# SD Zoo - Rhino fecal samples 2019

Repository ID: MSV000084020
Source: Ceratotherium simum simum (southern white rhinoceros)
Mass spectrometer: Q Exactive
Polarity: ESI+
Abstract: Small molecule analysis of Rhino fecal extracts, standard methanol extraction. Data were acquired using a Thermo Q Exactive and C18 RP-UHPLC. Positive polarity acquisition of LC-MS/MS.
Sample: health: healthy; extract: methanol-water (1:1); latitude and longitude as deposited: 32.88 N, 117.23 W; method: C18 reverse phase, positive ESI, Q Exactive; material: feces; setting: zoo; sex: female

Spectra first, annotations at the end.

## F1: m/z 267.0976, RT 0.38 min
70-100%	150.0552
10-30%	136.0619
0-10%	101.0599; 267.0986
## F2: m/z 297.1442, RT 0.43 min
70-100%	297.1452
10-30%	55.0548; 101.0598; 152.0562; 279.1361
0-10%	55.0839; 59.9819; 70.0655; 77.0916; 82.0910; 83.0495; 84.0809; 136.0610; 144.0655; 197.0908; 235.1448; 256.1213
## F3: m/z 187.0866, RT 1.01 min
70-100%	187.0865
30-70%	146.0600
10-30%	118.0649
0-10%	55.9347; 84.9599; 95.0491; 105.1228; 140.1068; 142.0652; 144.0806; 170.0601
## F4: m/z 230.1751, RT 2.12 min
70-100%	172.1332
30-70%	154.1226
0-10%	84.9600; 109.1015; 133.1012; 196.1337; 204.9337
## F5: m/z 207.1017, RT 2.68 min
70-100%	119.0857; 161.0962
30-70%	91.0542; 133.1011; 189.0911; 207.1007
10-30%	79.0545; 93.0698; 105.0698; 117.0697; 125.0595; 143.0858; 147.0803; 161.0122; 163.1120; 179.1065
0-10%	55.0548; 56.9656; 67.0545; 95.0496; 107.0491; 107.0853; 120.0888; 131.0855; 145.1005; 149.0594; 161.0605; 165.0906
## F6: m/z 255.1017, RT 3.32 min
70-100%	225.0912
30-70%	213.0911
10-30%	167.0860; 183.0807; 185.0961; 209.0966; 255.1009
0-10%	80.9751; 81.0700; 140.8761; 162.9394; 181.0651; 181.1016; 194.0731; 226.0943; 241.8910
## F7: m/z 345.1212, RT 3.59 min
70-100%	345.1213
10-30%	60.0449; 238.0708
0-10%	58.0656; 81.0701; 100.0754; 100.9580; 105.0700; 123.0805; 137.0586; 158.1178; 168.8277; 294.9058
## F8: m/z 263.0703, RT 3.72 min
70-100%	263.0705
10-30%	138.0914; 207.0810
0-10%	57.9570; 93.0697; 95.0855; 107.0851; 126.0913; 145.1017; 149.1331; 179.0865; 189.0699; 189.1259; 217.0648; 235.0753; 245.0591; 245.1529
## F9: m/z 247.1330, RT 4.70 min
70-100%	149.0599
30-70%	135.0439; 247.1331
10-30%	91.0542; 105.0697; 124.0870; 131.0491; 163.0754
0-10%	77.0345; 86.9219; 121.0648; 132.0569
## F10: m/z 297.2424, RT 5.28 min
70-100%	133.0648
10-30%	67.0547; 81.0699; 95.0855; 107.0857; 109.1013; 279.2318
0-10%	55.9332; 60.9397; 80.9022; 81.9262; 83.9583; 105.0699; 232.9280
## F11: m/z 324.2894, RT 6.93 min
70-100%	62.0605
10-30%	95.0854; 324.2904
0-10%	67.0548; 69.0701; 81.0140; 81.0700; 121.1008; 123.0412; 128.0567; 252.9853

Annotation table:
F1 (267.0976): Best formula C12H14N2O5 as [M+H]+; not identified further.
Peaks: m/z 267.0986 C12H15N2O5+ precursor; m/z 150.0552 C8H8NO2+ (C4H7NO3 lost); m/z 101.0599 C5H9O2+ (C7H6N2O3 lost)
F2 (297.1442): Composition C14H21N2O5+; not identified further. This ion alone may not settle the call.
Peaks: m/z 297.1452 C14H21N2O5+ precursor; m/z 235.1448 C13H19N2O2+ (CH2O3 lost); m/z 152.0562 C4H10NO5+ (C10H11N lost); m/z 144.0655 C6H10NO3+ (C8H11NO2 lost); m/z 136.0610 C4H10NO4+ (C10H11NO lost); m/z 101.0598 C5H9O2+ (C9H12N2O3 lost); m/z 84.0809 C5H10N+; m/z 83.0495 C5H7O+; m/z 70.0655 C4H8N+; m/z 55.0548 C4H7+
F3 (187.0866): Composition C11H11N2O+; not identified further.
Peaks: m/z 187.0865 C11H11N2O+ precursor; m/z 170.0601 C11H8NO+ (NH3 lost); m/z 146.0600 C9H8NO+ (C2H3N lost); m/z 144.0806 C10H10N+ (HNCO lost); m/z 142.0652 C10H8N+ (CH3NO lost); m/z 118.0649 C8H8N+ (C3H3NO lost); m/z 95.0491 C6H7O+ (C5H4N2 lost)
F4 (230.1751): Ion C12H24NO3+, likely [M+H]+ of C12H23NO3; structure open.
Peaks: m/z 196.1337 C11H18NO2+ (CH6O lost); m/z 172.1332 C9H18NO2+ (C3H6O lost); m/z 154.1226 C9H16NO+ (C3H8O2 lost); m/z 133.1012 C10H13+ (C2H11NO3 lost); m/z 109.1015 C8H13+ (C4H11NO3 lost)
F5 (207.1017): Level 3: related to the [M+H]+ ion of 2-Methyl-3-methoxy-4-phenylbutyric acid, COC(Cc1ccccc1)C(C)C(=O)O, with -H2 (-2.0157 Da). Formula C12H14O3, [M+H]+. The link is tentative.
Peaks: m/z 207.1007 C12H15O3+ precursor; m/z 189.0911 C12H13O2+ (H2O lost); m/z 179.1065 C11H15O2+ (CO lost); m/z 165.0906 C10H13O2+ (C2H2O lost); m/z 163.1120 C11H15O+ (CO2 lost); m/z 161.0962 C11H13O+ (CH2O2 lost); m/z 161.0605 C10H9O2+ (C2H6O lost); m/z 149.0594 C9H9O2+ (C3H6O lost); m/z 147.0803 C10H11O+ (C2H4O2 lost); m/z 145.1005 C11H13+ (CH2O3 lost); m/z 143.0858 C11H11+ (CH2O2 + H2O lost); m/z 133.1011 C10H13+ (C2H2O3 lost); m/z 131.0855 C10H11+ (C2H4O3 lost); m/z 119.0857 C9H11+ (C3H4O3 lost); m/z 117.0697 C9H9+ (C3H6O3 lost); m/z 107.0853 C8H11+ (C4H4O3 lost); m/z 107.0491 C7H7O+ (C5H8O2 lost); m/z 105.0698 C8H9+ (C4H6O3 lost); m/z 93.0698 C7H9+ (C5H6O3 lost); m/z 91.0542 C7H7+ (C5H8O3 lost); m/z 79.0545 C6H7+ (C6H8O3 lost); m/z 67.0545 C5H7+ (C7H8O3 lost)
F6 (255.1017): Ion C16H15O3+, likely [M+H]+ of C16H14O3; structure open.
Peaks: m/z 255.1009 C16H15O3+ precursor; m/z 225.0912 C15H13O2+ (CH2O lost); m/z 213.0911 C14H13O2+ (C2H2O lost); m/z 209.0966 C15H13O+ (CH2O2 lost); m/z 185.0961 C13H13O+ (C3H2O2 lost); m/z 183.0807 C13H11O+ (C3H4O2 lost); m/z 181.1016 C14H13+ (C2H2O3 lost); m/z 181.0651 C13H9O+ (C3H6O2 lost); m/z 167.0860 C13H11+ (C3H4O3 lost); m/z 81.0700 C6H9+ (C10H6O3 lost)
F7 (345.1212): Composition C16H22KN2O4+; not identified further. This ion alone may not settle the call. Confidence 0.91.
Peaks: m/z 345.1213 C16H22KN2O4+ precursor; m/z 158.1178 C8H16NO2+ (C8H6KNO2 lost); m/z 123.0805 C8H11O+; m/z 105.0700 C8H9+; m/z 100.0754 C5H10NO+; m/z 81.0701 C6H9+; m/z 60.0449 C2H6NO+; m/z 58.0656 C3H8N+
F8 (263.0703): Composition C17H11O3+; not identified further.
Peaks: m/z 263.0705 C17H11O3+ precursor; m/z 245.0591 C17H9O2+ (H2O lost); m/z 235.0753 C16H11O2+ (CO lost); m/z 217.0648 C16H9O+ (CH2O2 lost); m/z 207.0810 C15H11O+ (C2O2 lost); m/z 189.0699 C15H9+ (C2H2O3 lost); m/z 179.0865 C14H11+ (C3O3 lost)
F9 (247.1330): Composition C15H19O3+; not identified further.
Peaks: m/z 247.1331 C15H19O3+ precursor; m/z 163.0754 C10H11O2+ (C5H8O lost); m/z 149.0599 C9H9O2+ (C6H10O lost); m/z 135.0439 C8H7O2+ (C7H12O lost); m/z 131.0491 C9H7O+ (C6H12O2 lost); m/z 121.0648 C8H9O+ (C7H10O2 lost); m/z 105.0697 C8H9+ (C7H10O3 lost); m/z 91.0542 C7H7+ (C8H12O3 lost)
F10 (297.2424): Composition C18H33O3+; not identified further.
Peaks: m/z 279.2318 C18H31O2+ (H2O lost); m/z 133.0648 C9H9O+ (C9H24O2 lost); m/z 109.1013 C8H13+ (C10H20O3 lost); m/z 107.0857 C8H11+ (C10H22O3 lost); m/z 105.0699 C8H9+ (C10H24O3 lost); m/z 95.0855 C7H11+; m/z 81.0699 C6H9+; m/z 67.0547 C5H7+
F11 (324.2894): N-acylethanolamine; NAE 18:2; C20H37NO2; [M+H]+.
Peaks: m/z 324.2904 C20H38NO2+ precursor; m/z 121.1008 C9H13+; m/z 95.0854 C7H11+; m/z 81.0700 C6H9+; m/z 69.0701 C5H9+; m/z 67.0548 C5H7+; m/z 62.0605 C2H8NO+
